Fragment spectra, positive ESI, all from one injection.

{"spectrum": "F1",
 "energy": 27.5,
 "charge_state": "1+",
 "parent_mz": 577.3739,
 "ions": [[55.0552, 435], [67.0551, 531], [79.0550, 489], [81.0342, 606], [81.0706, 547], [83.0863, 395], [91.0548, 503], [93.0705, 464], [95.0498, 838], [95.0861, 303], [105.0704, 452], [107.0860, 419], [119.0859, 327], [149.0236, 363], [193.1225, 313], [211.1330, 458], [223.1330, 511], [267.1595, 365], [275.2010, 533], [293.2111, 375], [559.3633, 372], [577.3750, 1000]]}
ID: Ion formula C33H53O8+; adduct and structure open.

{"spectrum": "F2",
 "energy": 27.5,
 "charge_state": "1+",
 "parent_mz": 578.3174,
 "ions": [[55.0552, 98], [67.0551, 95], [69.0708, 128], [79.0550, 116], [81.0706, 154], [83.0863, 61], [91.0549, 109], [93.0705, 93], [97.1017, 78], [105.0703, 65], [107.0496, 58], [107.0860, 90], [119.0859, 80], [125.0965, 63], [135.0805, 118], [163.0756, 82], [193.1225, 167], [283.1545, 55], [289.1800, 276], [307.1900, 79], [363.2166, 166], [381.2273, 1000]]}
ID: Likely formula C27H44O12 ([M+NH4]+, ion C27H48NO12+).

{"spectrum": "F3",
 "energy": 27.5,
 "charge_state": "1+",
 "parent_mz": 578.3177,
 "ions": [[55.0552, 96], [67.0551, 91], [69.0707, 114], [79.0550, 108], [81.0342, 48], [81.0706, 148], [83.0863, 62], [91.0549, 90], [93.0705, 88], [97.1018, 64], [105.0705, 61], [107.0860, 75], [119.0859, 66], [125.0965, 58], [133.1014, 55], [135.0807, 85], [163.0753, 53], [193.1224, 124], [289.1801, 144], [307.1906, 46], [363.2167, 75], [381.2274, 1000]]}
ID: Likely formula C27H44O12 ([M+NH4]+, ion C27H48NO12+).

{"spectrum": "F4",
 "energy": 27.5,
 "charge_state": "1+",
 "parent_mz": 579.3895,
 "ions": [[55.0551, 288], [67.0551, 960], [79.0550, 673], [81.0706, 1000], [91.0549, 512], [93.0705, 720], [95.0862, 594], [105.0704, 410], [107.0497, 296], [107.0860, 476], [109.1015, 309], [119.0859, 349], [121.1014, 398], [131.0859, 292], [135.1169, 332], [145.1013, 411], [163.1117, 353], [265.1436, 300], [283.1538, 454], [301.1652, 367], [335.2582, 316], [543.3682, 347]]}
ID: Ion formula C33H55O8+; adduct and structure open.

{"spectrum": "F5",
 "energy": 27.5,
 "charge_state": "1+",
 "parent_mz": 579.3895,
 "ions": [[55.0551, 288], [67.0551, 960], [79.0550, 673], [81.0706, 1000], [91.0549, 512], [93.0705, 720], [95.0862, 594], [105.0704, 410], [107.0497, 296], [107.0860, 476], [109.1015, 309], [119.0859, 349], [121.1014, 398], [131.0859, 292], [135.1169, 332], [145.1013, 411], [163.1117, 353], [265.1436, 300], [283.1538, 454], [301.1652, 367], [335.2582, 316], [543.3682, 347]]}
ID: Ion formula C33H55O8+; adduct and structure open.

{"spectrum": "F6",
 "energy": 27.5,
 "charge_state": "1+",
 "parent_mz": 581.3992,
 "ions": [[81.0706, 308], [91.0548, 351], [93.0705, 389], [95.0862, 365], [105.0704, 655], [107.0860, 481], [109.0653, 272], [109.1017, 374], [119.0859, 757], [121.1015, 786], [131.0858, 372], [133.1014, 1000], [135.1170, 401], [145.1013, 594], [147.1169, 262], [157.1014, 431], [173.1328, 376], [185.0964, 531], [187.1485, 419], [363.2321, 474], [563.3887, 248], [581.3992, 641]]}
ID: Likely formula C40H52O3 ([M+H]+, ion C40H53O3+).

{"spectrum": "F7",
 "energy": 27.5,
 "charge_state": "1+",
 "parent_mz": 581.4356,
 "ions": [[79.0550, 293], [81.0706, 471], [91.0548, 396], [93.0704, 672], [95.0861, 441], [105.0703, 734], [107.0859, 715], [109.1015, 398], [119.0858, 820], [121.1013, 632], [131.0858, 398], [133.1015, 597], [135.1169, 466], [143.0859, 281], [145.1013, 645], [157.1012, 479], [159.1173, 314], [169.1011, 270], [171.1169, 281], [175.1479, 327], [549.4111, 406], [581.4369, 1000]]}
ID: Level 4: C41H56O2 | [M+H]+.

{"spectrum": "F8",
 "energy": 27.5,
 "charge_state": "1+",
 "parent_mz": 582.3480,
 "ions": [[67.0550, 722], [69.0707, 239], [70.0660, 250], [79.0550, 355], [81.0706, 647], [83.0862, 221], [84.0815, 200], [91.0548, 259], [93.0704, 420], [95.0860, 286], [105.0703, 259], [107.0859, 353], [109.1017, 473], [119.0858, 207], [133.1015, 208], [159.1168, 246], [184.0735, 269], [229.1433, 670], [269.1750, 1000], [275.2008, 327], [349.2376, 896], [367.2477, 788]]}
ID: Ion formula C27H52NO12+; adduct and structure open.

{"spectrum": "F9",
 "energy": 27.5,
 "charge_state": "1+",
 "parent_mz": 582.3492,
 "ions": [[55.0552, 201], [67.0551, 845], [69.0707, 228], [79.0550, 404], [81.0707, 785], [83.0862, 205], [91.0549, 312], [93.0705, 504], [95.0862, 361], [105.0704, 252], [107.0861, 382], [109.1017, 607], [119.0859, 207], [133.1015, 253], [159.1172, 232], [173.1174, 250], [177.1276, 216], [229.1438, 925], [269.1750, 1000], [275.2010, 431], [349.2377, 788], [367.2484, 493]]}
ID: Likely formula C27H48O12 ([M+NH4]+, ion C27H52NO12+).

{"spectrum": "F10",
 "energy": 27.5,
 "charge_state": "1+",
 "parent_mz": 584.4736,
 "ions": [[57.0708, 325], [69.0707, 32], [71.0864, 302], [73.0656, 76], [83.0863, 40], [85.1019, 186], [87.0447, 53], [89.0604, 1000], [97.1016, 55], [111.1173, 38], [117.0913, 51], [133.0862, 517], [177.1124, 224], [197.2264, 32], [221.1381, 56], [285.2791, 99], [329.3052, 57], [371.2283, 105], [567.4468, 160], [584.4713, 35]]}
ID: Likely formula C30H62O9 ([M+NH4]+, ion C30H66NO9+). Likely class: Organooxygen compounds.
Ranked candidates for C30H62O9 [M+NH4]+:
CCCCCCCCCCCCCCOCCOCCOCCOCCOCCOCCOCCOCCO 0.50
not listed 0.50

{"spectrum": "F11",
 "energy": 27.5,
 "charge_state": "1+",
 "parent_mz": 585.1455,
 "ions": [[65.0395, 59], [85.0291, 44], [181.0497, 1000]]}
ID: Best formula C25H28O16 as [M+H]+; not identified further.

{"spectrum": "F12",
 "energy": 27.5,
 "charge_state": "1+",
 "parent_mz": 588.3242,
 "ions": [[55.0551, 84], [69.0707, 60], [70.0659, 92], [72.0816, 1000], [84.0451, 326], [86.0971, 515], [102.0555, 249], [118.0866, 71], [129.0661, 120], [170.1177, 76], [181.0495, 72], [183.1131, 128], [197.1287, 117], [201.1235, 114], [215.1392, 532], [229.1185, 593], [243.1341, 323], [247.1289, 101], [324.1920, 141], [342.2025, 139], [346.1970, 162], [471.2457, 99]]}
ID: Likely formula C26H45N5O10 ([M+H]+, ion C26H46N5O10+).

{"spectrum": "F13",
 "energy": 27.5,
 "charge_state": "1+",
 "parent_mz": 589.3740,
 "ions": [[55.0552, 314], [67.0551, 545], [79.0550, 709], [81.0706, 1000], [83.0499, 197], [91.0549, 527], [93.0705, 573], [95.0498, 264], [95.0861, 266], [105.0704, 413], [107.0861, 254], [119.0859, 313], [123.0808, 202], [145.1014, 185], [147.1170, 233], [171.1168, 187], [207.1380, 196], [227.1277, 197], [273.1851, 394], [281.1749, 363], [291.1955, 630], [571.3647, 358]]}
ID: Ion formula C34H53O8+; adduct and structure open.

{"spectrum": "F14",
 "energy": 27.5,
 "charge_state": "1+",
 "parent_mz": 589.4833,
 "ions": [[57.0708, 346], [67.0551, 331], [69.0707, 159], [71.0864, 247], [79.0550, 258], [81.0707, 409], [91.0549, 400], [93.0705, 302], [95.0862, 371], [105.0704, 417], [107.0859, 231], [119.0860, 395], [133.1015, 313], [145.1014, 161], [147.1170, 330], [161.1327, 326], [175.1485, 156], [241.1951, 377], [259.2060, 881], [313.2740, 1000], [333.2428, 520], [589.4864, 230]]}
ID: Likely formula C37H64O5 ([M+H]+, ion C37H65O5+). Likely class: Glycerolipids.

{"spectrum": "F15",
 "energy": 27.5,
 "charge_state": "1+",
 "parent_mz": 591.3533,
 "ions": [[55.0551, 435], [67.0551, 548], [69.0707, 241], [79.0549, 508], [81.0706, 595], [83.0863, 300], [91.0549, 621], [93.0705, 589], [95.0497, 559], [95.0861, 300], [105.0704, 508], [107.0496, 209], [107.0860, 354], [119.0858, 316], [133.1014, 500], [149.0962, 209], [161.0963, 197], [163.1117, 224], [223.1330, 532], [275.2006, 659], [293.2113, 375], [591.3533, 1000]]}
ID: Ion formula C33H51O9+; adduct and structure open.

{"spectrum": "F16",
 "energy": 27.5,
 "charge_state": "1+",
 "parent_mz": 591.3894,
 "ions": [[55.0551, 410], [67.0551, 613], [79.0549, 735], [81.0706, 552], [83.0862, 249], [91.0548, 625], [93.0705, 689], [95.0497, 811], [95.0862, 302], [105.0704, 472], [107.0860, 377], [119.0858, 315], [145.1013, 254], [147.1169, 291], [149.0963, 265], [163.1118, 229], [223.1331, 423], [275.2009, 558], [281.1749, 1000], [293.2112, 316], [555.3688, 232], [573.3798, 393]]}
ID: Likely formula C34H54O8 ([M+H]+, ion C34H55O8+).

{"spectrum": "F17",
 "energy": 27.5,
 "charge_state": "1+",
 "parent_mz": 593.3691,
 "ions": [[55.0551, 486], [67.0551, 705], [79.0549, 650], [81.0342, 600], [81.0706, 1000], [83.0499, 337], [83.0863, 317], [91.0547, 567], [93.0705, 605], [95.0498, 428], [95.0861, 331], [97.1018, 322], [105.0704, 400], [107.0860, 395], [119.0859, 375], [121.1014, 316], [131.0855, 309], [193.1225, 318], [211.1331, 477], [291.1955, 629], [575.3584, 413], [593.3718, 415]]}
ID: Ion formula C33H53O9+; adduct and structure open.

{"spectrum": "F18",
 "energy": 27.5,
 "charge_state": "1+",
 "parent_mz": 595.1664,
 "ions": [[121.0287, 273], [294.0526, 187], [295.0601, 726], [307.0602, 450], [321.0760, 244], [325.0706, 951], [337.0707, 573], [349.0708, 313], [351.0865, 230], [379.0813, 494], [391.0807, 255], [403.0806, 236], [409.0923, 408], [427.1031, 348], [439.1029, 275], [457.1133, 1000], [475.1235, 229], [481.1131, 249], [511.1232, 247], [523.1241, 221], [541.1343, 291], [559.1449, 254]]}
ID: Neutral formula C27H30O15 ([M+H]+); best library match Vicenin 2, SMILES O=c1cc(-c2ccc(O)cc2)oc2c(C3OC(CO)C(O)C(O)C3O)c(O)c(C3OC(CO)C(O)C(O)C3O)c(O)c12. Belongs to Phenylpropanoids and polyketides > Flavonoids.

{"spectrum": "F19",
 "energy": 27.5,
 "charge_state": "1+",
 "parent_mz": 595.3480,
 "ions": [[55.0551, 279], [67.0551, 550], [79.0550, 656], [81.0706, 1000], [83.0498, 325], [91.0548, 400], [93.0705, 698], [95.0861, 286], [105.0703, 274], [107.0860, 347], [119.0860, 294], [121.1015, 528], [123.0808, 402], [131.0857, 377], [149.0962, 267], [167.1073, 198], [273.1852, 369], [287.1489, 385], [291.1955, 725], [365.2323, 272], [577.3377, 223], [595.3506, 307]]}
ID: Best ion formula, uncertain: C32H51O10+.

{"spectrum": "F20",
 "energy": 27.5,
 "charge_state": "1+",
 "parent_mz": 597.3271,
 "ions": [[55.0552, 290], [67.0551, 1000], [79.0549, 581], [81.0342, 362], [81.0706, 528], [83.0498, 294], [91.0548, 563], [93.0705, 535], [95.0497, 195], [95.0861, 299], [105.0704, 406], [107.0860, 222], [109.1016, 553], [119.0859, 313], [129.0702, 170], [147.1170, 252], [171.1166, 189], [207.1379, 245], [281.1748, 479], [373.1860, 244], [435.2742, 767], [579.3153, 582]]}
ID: Ion formula C31H49O11+; adduct and structure open.

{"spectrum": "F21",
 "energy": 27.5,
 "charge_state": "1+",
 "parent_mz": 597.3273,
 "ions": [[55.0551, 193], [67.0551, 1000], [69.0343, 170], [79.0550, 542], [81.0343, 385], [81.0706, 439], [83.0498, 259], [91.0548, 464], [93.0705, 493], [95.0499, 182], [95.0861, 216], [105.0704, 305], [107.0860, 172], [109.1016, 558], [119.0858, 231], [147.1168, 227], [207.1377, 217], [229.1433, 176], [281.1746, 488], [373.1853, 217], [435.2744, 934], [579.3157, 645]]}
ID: Ion formula C31H49O11+; adduct and structure open.

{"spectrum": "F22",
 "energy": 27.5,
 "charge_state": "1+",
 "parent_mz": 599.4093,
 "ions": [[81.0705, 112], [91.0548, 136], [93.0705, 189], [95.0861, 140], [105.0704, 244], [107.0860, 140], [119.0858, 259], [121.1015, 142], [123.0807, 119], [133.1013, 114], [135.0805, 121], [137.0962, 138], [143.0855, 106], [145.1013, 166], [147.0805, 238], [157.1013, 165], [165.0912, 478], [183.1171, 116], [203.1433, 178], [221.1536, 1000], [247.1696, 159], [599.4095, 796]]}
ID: Ion formula C40H55O4+; adduct and structure open. Likely class: Prenol lipids.

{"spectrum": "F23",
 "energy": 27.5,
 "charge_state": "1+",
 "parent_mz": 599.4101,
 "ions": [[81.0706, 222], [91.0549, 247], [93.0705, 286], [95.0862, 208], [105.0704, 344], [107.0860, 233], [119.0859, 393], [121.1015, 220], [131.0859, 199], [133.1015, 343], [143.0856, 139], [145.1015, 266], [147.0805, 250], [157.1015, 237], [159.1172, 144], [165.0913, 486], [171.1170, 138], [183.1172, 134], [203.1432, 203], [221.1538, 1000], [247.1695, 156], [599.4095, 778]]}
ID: Ion formula C40H55O4+; adduct and structure open. Likely class: Prenol lipids.

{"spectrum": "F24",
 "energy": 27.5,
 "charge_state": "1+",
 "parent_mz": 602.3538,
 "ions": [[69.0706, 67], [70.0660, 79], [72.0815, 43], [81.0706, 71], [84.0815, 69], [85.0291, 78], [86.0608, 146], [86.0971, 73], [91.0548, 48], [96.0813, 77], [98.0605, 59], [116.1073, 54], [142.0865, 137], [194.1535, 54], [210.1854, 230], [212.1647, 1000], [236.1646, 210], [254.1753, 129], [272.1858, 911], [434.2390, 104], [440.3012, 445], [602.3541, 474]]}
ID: Best ion formula, uncertain: C30H52NO11+.

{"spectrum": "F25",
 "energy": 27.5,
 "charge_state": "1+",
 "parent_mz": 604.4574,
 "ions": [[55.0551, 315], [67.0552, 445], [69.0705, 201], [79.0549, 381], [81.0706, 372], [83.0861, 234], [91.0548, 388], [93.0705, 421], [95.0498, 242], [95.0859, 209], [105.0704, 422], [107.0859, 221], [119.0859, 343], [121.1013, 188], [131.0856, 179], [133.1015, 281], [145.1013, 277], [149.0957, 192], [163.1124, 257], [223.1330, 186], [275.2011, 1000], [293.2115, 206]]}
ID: Likely formula C36H58O6 ([M+NH4]+, ion C36H62NO6+).

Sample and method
Species named by the depositors: Begonia cucullata
MS platform: Q Exactive
Study: Reference metabolome of Begonia cucullata, several tissues, redundant spectra removed
